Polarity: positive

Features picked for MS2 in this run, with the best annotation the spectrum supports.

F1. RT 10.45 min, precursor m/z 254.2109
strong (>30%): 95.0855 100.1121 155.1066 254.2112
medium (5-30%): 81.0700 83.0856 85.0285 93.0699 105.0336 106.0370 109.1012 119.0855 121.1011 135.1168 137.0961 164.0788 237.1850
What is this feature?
The ion is C15H28NO2+. Confidence 1.00.
Fragment ions: m/z 254.2112 precursor; m/z 237.1850 C15H25O2+ loss of NH3; m/z 155.1066 C9H15O2+ loss of C6H13N; m/z 137.0961 C9H13O+ loss of C6H15NO; m/z 135.1168 C10H15+ loss of C5H13NO2; m/z 121.1011 C9H13+ loss of C6H15NO2; m/z 119.0855 C9H11+ loss of C6H17NO2; m/z 109.1012 C8H13+ loss of C7H15NO2; m/z 105.0336 C7H5O+ loss of C8H23NO; m/z 95.0855 C7H11+ loss of C8H17NO2; m/z 93.0699 C7H9+ loss of C8H19NO2; m/z 85.0285 C4H5O2+ loss of C11H23N; m/z 83.0856 C6H11+ loss of C9H17NO2; m/z 81.0700 C6H9+ loss of C9H19NO2

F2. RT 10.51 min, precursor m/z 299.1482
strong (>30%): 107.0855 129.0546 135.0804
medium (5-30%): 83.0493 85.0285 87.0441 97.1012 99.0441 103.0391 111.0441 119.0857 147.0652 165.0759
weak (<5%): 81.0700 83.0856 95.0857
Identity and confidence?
Ion C15H23O6+, likely [M+H]+ of C15H22O6; structure open. Confidence 0.97.
Fragment ions: m/z 165.0759 C6H13O5+ loss of C9H10O; m/z 147.0652 C6H11O4+ loss of C9H12O2; m/z 135.0804 C9H11O+ loss of C6H12O5; m/z 129.0546 C6H9O3+ loss of C9H14O3; m/z 119.0857 C9H11+ loss of C6H12O6; m/z 111.0441 C6H7O2+ loss of C9H16O4; m/z 107.0855 C8H11+ loss of C7H12O6; m/z 103.0391 C4H7O3+ loss of C11H16O3; m/z 99.0441 C5H7O2+; m/z 97.1012 C7H13+; m/z 95.0857 C7H11+; m/z 87.0441 C4H7O2+; m/z 85.0285 C4H5O2+; m/z 83.0856 C6H11+; m/z 83.0493 C5H7O+; m/z 81.0700 C6H9+
Ranked candidates for C15H22O6 [M+H]+: Cc1ccc(C2OCC(O)C(C(O)C(O)CO)O2)cc1C: 0.09; Cc1ccc(C2OC(CO)C(O)C(C(O)CO)O2)cc1C: 0.08; Cc1ccc(C2OCC(O)C(C(O)C(O)CO)O2)c(C)c1: 0.06; none of these: 0.77

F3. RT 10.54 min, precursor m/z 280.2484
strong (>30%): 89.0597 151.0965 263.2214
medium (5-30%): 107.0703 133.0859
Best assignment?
Ion C14H34NO4+, likely [M+NH4]+ of C14H30O4; structure open. Class: Organooxygen compounds. Confidence 0.98.
Fragment ions: m/z 263.2214 C14H31O4+ loss of NH3; m/z 151.0965 C6H15O4+ loss of C8H19N; m/z 107.0703 C4H11O3+ loss of C10H23NO
Ranked candidates for C14H30O4 [M+NH4]+: 2-[2-(2-octoxyethoxy)ethoxy]ethanol, CCCCCCCCOCCOCCOCCO: 0.43; none of these: 0.57

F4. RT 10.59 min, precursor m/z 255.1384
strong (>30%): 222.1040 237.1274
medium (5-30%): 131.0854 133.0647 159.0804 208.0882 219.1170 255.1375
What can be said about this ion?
The ion is C17H19O2+. Confidence 1.00.
Fragment ions: m/z 255.1375 precursor; m/z 237.1274 C17H17O+ loss of H2O; m/z 222.1040 C16H14O+•; m/z 219.1170 C17H15+ loss of 2 H2O; m/z 208.0882 C15H12O+•; m/z 159.0804 C11H11O+ loss of C6H8O; m/z 133.0647 C9H9O+ loss of C8H10O; m/z 131.0854 C10H11+ loss of C7H8O2

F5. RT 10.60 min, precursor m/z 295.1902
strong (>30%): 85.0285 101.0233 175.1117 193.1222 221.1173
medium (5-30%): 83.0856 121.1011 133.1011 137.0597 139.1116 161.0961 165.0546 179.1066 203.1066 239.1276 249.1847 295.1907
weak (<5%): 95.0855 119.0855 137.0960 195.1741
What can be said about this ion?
Ion C17H27O4+, likely [M+H]+ of C17H26O4; structure open. Confidence 0.87.
Fragment ions: m/z 295.1907 precursor; m/z 249.1847 C16H25O2+ loss of CH2O2; m/z 239.1276 C13H19O4+ loss of C4H8; m/z 221.1173 C13H17O3+ loss of C4H10O; m/z 195.1741 C13H23O+ loss of C4H4O3; m/z 193.1222 C12H17O2+ loss of C5H10O2; m/z 179.1066 C11H15O2+ loss of C6H12O2; m/z 175.1117 C12H15O+ loss of C5H12O3; m/z 165.0546 C9H9O3+ loss of C8H18O; m/z 161.0961 C11H13O+ loss of C6H14O3; m/z 139.1116 C9H15O+ loss of C8H12O3; m/z 137.0960 C9H13O+ loss of C8H14O3; m/z 137.0597 C8H9O2+ loss of C9H18O2; m/z 133.1011 C10H13+ loss of C7H14O4; m/z 121.1011 C9H13+ loss of C8H14O4; m/z 119.0855 C9H11+ loss of C8H16O4; m/z 101.0233 C4H5O3+ loss of C13H22O; m/z 95.0855 C7H11+; m/z 85.0285 C4H5O2+; m/z 83.0856 C6H11+
